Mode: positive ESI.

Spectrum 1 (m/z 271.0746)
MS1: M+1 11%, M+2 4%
209.0466:5 208.0428:49[C10H10NO2S+] 183.0307:6 182.0271:83[C8H8NO2S+] 166.0320:6[C8H8NOS+] 141.0200:7 140.0164:100[C6H6NOS+]
Result: Ion formula C11H15N2O4S+; adduct and structure open. Likely class: Carboxylic acids and derivatives. Retention 3.4 min. Collision energy 35.

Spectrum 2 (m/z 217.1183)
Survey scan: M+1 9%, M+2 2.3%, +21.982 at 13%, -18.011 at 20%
175.1077:47[C7H15N2O3+] 158.0811:47[C7H12NO3+] 157.0971:21[C7H13N2O2+] 147.0764:87[C5H11N2O3+] 130.0498:100[C5H8NO3+] 129.1022:25[C6H13N2O+] 129.0658:43[C5H9N2O2+] 112.0757:23[C6H10NO+] 101.0709:29[C4H9N2O+] 71.0491:18[C4H7O+]
Result: C9H17N2O4+; most likely C9H16N2O4 as [M+H]+. No structure assigned. Likely class: Carboxylic acids and derivatives. Retention 3.4 min. Collision energy 35.

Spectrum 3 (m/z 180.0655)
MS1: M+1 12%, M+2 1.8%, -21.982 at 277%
106.0368:8 105.0334:100[C7H5O+]
Result: Ion formula C9H10NO3+; adduct and structure open. Likely class: Benzene and substituted derivatives. Retention 3.4 min. Collision energy 35.

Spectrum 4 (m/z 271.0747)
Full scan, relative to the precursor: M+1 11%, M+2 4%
209.0465:6 208.0426:46[C10H10NO2S+] 183.0308:7 182.0270:82[C8H8NO2S+] 166.0319:8[C8H8NOS+] 141.0199:6 140.0164:100[C6H6NOS+]
Result: Ion formula C11H15N2O4S+; adduct and structure open. Likely class: Carboxylic acids and derivatives. Retention 3.4 min. Collision energy 35.

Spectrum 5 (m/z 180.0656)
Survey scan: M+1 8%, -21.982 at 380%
106.0368:7 105.0335:100[C7H5O+]
Result: Ion formula C9H10NO3+; adduct and structure open. Likely class: Benzene and substituted derivatives. Retention 3.4 min. Collision energy 35.

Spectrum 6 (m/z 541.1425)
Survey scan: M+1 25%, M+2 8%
272.0788:5 271.0744:19 254.0479:15[C11H12NO4S+] 225.0695:17 208.0428:41[C10H10NO2S+] 183.0302:9 182.0271:100[C8H8NO2S+] 140.0164:32[C6H6NOS+]
Result: Ion formula C22H29N4O8S2+; adduct and structure open. Likely class: Carboxylic acids and derivatives. Retention 3.4 min. Collision energy 35.
Structure candidates for C11H14N2O4S [2M+H]+, most likely first: 0.30 3-(Cystein-S-yl)paracetamol, CC(=O)Nc1ccc(O)c(SCC(N)C(=O)O)c1; 0.70 none of these

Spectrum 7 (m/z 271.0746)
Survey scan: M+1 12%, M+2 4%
209.0460:5 208.0428:47[C10H10NO2S+] 183.0307:6 182.0271:86[C8H8NO2S+] 166.0321:6[C8H8NOS+] 141.0203:5 140.0165:100[C6H6NOS+]
Result: Ion formula C11H15N2O4S+; adduct and structure open. Likely class: Carboxylic acids and derivatives. Retention 3.4 min. Collision energy 35.

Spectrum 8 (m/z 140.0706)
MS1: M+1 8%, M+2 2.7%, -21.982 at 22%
140.0706:30[C7H10NO2+ (precursor)] 99.0633:6 98.0600:100[C5H8NO+] 95.0604:20
Result: Ion formula C7H10NO2+; adduct and structure open. Retention 3.4 min. Collision energy 35.
Structure candidates for C7H11NO3 [M+H-H2O]+, most likely first: 0.44 2-oxo-1-pyrrolidinepropionate, O=C(O)CCN1CCCC1=O; 0.56 none of these

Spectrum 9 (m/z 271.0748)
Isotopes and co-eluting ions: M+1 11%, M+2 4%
209.0462:5 208.0427:51[C10H10NO2S+] 183.0306:7 182.0271:82[C8H8NO2S+] 166.0320:8[C8H8NOS+] 141.0202:5 140.0165:100[C6H6NOS+]
Result: Ion formula C11H15N2O4S+; adduct and structure open. Likely class: Carboxylic acids and derivatives. Retention 3.4 min. Collision energy 35.

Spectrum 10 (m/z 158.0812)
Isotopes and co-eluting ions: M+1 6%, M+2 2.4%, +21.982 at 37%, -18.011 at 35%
158.0811:16[C7H12NO3+ (precursor)] 141.0739:7 140.0706:80[C7H10NO2+] 116.0707:4[C5H10NO2+] 112.0757:10[C6H10NO+] 100.0757:5[C5H10NO+] 99.0634:5 98.0600:100[C5H8NO+] 70.0651:8[C4H8N+]
Result: Ion formula C7H12NO3+; adduct and structure open. Retention 3.4 min. Collision energy 35.

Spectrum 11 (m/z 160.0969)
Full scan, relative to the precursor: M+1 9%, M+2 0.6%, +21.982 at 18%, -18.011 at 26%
101.0790:5 100.0757:100[C5H10NO+]
Result: C7H14NO3+; most likely C7H13NO3 as [M+H]+. No structure assigned. Retention 3.4 min. Collision energy 35.
Structure candidates for C7H13NO3 [M+H]+, most likely first: 0.36 C2:0 N-Acyl 5-aminovaleric acid, CC(=O)NCCCCC(=O)O; 0.64 none of these

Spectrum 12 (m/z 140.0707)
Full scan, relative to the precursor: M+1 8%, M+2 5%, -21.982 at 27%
140.0706:29[C7H10NO2+ (precursor)] 99.0634:5 98.0600:100[C5H8NO+] 95.0604:25
Result: Ion formula C7H10NO2+; adduct and structure open. Retention 3.4 min. Collision energy 35.
Structure candidates for C7H11NO3 [M+H-H2O]+, most likely first: 0.44 2-oxo-1-pyrrolidinepropionate, O=C(O)CCN1CCCC1=O; 0.56 none of these

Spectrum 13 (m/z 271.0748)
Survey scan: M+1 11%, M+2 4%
209.0463:6 208.0427:47[C10H10NO2S+] 183.0310:6 182.0271:84[C8H8NO2S+] 166.0322:6[C8H8NOS+] 141.0202:5 140.0165:100[C6H6NOS+]
Result: Ion formula C11H15N2O4S+; adduct and structure open. Likely class: Carboxylic acids and derivatives. Retention 3.4 min. Collision energy 35.

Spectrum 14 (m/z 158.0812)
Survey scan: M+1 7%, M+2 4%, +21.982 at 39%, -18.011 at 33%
158.0812:16[C7H12NO3+ (precursor)] 141.0740:6 140.0706:81[C7H10NO2+] 116.0706:6[C5H10NO2+] 112.0757:15[C6H10NO+] 100.0757:8[C5H10NO+] 99.0634:5 98.0600:100[C5H8NO+] 70.0651:13[C4H8N+]
Result: Ion formula C7H12NO3+; adduct and structure open. Retention 3.4 min. Collision energy 35.

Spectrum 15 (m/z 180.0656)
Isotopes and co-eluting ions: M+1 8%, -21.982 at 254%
114.0914:4 106.0369:8 105.0335:100[C7H5O+]
Result: Ion formula C9H10NO3+; adduct and structure open. Likely class: Benzene and substituted derivatives. Retention 3.4 min. Collision energy 35.

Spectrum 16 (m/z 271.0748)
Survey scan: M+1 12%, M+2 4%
209.0461:5 208.0427:43[C10H10NO2S+] 183.0305:7 182.0271:80[C8H8NO2S+] 166.0321:6[C8H8NOS+] 141.0199:7 140.0164:100[C6H6NOS+]
Result: Ion formula C11H15N2O4S+; adduct and structure open. Likely class: Carboxylic acids and derivatives. Retention 3.4 min. Collision energy 35.

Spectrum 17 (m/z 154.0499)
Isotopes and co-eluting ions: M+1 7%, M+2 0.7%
154.0498:100[C7H8NO3+ (precursor)] 138.0187:1[C6H4NO3+] 136.0391:1[C7H6NO2+] 126.0549:1[C6H8NO2+] 110.0601:1[C6H8NO+]
Result: C7H8NO3+; most likely C7H7NO3 as [M+H]+. No structure assigned. Retention 3.4 min. Collision energy 35.

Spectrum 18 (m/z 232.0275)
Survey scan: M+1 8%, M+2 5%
232.0275:7[C8H10NO5S+ (precursor)] 153.0740:9 152.0705:100[C8H10NO2+] 110.0600:7[C6H8NO+]
Result: Ion formula C8H10NO5S+; adduct and structure open. Likely class: Organic sulfuric acids and derivatives. Retention 3.5 min. Collision energy 35.

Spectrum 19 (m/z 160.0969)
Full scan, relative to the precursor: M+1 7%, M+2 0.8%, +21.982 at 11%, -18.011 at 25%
101.0790:7 100.0757:100[C5H10NO+]
Result: C7H14NO3+; most likely C7H13NO3 as [M+H]+. No structure assigned. Retention 3.5 min. Collision energy 35.
Structure candidates for C7H13NO3 [M+H]+, most likely first: 0.36 C2:0 N-Acyl 5-aminovaleric acid, CC(=O)NCCCCC(=O)O; 0.64 none of these

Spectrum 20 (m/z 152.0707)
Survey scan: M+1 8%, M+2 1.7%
152.0705:100[C8H10NO2+ (precursor)] 111.0633:3 110.0600:44[C6H8NO+] 107.0160:2
Result: Ion formula C8H10NO2+; adduct and structure open. Possibly formed in the source. Retention 3.5 min. Collision energy 35.

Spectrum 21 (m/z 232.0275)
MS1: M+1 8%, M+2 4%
232.0274:8[C8H10NO5S+ (precursor)] 153.0740:10 152.0706:100[C8H10NO2+] 110.0600:7[C6H8NO+]
Result: Ion formula C8H10NO5S+; adduct and structure open. Likely class: Organic sulfuric acids and derivatives. Retention 3.5 min. Collision energy 35.

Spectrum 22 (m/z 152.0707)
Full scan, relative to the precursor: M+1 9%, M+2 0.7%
152.0706:100[C8H10NO2+ (precursor)] 111.0634:3 110.0600:44[C6H8NO+]
Result: Ion formula C8H10NO2+; adduct and structure open. Possibly formed in the source. Retention 3.5 min. Collision energy 35.

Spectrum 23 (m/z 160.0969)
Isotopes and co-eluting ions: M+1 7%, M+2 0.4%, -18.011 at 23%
101.0790:6 100.0757:100[C5H10NO+]
Result: C7H14NO3+; most likely C7H13NO3 as [M+H]+. No structure assigned. Retention 3.5 min. Collision energy 35.
Structure candidates for C7H13NO3 [M+H]+, most likely first: 0.36 C2:0 N-Acyl 5-aminovaleric acid, CC(=O)NCCCCC(=O)O; 0.64 none of these

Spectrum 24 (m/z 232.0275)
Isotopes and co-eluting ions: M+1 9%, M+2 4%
232.0274:8[C8H10NO5S+ (precursor)] 153.0740:9 152.0706:100[C8H10NO2+] 110.0600:7[C6H8NO+]
Result: Best structure, with high confidence: Paracetamol sulfate, CC(=O)Nc1ccc(OS(=O)(=O)O)cc1 (C8H9NO5S, [M+H]+). Likely class: Organic sulfuric acids and derivatives. Retention 3.5 min. Collision energy 35.
Structure candidates for C8H9NO5S [M+H]+, most likely first: 0.91 Paracetamol sulfate, CC(=O)Nc1ccc(OS(=O)(=O)O)cc1; 0.09 none of these

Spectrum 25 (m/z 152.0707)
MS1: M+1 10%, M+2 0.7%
152.0706:100[C8H10NO2+ (precursor)] 111.0634:3 110.0600:44[C6H8NO+]
Result: Ion formula C8H10NO2+; adduct and structure open. Possibly formed in the source. Retention 3.5 min. Collision energy 35.

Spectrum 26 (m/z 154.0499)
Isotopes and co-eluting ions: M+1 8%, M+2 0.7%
154.0498:100[C7H8NO3+ (precursor)] 138.0185:1[C6H4NO3+] 136.0393:1[C7H6NO2+] 110.0600:1[C6H8NO+] 108.0443:1[C6H6NO+] 95.0604:1
Result: C7H8NO3+; most likely C7H7NO3 as [M+H]+. No structure assigned. Retention 3.5 min. Collision energy 35.
Structure candidates for C7H7NO3 [M+H]+, most likely first: 0.17 5-Aminosalicylic acid, Nc1ccc(O)c(C(=O)O)c1; 0.83 none of these

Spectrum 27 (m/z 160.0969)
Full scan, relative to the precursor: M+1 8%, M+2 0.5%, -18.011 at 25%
101.0790:6 100.0757:100[C5H10NO+]
Result: C7H14NO3+; most likely C7H13NO3 as [M+H]+. No structure assigned. Retention 3.5 min. Collision energy 35.
Structure candidates for C7H13NO3 [M+H]+, most likely first: 0.36 C2:0 N-Acyl 5-aminovaleric acid, CC(=O)NCCCCC(=O)O; 0.64 none of these

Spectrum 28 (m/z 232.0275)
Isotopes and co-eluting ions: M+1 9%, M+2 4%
232.0276:7[C8H10NO5S+ (precursor)] 153.0739:9 152.0706:100[C8H10NO2+] 110.0600:7[C6H8NO+]
Result: Best structure, with high confidence: Paracetamol sulfate, CC(=O)Nc1ccc(OS(=O)(=O)O)cc1 (C8H9NO5S, [M+H]+). Likely class: Organic sulfuric acids and derivatives. Retention 3.5 min. Collision energy 35.
Structure candidates for C8H9NO5S [M+H]+, most likely first: 0.91 Paracetamol sulfate, CC(=O)Nc1ccc(OS(=O)(=O)O)cc1; 0.09 none of these

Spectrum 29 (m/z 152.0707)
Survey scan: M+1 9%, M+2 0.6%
152.0706:100[C8H10NO2+ (precursor)] 111.0635:2 110.0601:43[C6H8NO+]
Result: Ion formula C8H10NO2+; adduct and structure open. Possibly formed in the source. Retention 3.5 min. Collision energy 35.

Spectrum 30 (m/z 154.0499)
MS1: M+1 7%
154.0499:100[C7H8NO3+ (precursor)] 136.0392:1[C7H6NO2+] 110.0600:1[C6H8NO+] 95.0603:1
Result: Ion formula C7H8NO3+; adduct and structure open. Retention 3.5 min. Collision energy 35.
Structure candidates for C7H7NO3 [M+H]+, most likely first: 0.10 3-Hydroxyanthranilic acid, Nc1c(O)cccc1C(=O)O; 0.04 4-aminosalicylic acid, Nc1ccc(C(=O)O)c(O)c1; 0.04 2-methoxy-4-oxo-1H-pyridine-3-carbaldehyde, COc1[nH]ccc(=O)c1C=O; 0.04 3-aminosalicylic acid, Nc1cccc(C(=O)O)c1O; 0.04 3-amino-5-hydroxybenzoic acid, Nc1cc(O)cc(C(=O)O)c1; 0.74 none of these

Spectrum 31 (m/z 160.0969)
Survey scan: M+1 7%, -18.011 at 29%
101.0790:6 100.0757:100[C5H10NO+]
Result: C7H14NO3+; most likely C7H13NO3 as [M+H]+. No structure assigned. Retention 3.5 min. Collision energy 35.
Structure candidates for C7H13NO3 [M+H]+, most likely first: 0.36 C2:0 N-Acyl 5-aminovaleric acid, CC(=O)NCCCCC(=O)O; 0.64 none of these

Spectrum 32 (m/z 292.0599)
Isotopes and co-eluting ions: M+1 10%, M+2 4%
233.0311:4 232.0275:39[C8H10NO5S+] 153.0741:8 152.0706:100[C8H10NO2+] 61.0396:26
Result: Ion formula probably C9H14N3O6S+. Retention 3.5 min. Collision energy 35.

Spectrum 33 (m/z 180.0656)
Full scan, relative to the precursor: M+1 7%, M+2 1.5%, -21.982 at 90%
106.0368:7 105.0335:100[C7H5O+]
Result: Ion formula C9H10NO3+; adduct and structure open. Likely class: Benzene and substituted derivatives. Retention 3.5 min. Collision energy 35.

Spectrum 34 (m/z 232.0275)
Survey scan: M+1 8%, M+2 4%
232.0275:7[C8H10NO5S+ (precursor)] 153.0741:9 152.0706:100[C8H10NO2+] 110.0600:7[C6H8NO+]
Result: Best structure, with high confidence: Paracetamol sulfate, CC(=O)Nc1ccc(OS(=O)(=O)O)cc1 (C8H9NO5S, [M+H]+). Likely class: Organic sulfuric acids and derivatives. Retention 3.5 min. Collision energy 35.
Structure candidates for C8H9NO5S [M+H]+, most likely first: 0.91 Paracetamol sulfate, CC(=O)Nc1ccc(OS(=O)(=O)O)cc1; 0.09 none of these

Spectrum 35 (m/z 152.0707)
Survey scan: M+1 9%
152.0706:100[C8H10NO2+ (precursor)] 111.0635:3 110.0601:42[C6H8NO+]
Result: Ion formula C8H10NO2+; adduct and structure open. Possibly formed in the source. Retention 3.5 min. Collision energy 35.

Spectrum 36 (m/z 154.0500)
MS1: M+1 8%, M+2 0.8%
154.0499:100[C7H8NO3+ (precursor)] 138.0184:1[C6H4NO3+] 136.0394:2[C7H6NO2+] 112.0508:1 110.0600:1[C6H8NO+] 108.0446:1[C6H6NO+] 95.0603:1
Result: C7H8NO3+; most likely C7H7NO3 as [M+H]+. No structure assigned. Retention 3.5 min. Collision energy 35.

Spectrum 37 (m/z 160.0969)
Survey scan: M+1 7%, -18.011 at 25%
101.0790:5 100.0757:100[C5H10NO+]
Result: C7H14NO3+; most likely C7H13NO3 as [M+H]+. No structure assigned. Retention 3.5 min. Collision energy 35.
Structure candidates for C7H13NO3 [M+H]+, most likely first: 0.36 C2:0 N-Acyl 5-aminovaleric acid, CC(=O)NCCCCC(=O)O; 0.64 none of these

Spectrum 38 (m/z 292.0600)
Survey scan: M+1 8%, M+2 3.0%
233.0307:4 232.0275:39[C8H10NO5S+] 153.0740:9 152.0706:100[C8H10NO2+] 61.0396:23
Result: Ion formula probably C9H14N3O6S+. Retention 3.5 min. Collision energy 35.

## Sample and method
Instrument: Thermo Orbitrap Exploris 480
Sample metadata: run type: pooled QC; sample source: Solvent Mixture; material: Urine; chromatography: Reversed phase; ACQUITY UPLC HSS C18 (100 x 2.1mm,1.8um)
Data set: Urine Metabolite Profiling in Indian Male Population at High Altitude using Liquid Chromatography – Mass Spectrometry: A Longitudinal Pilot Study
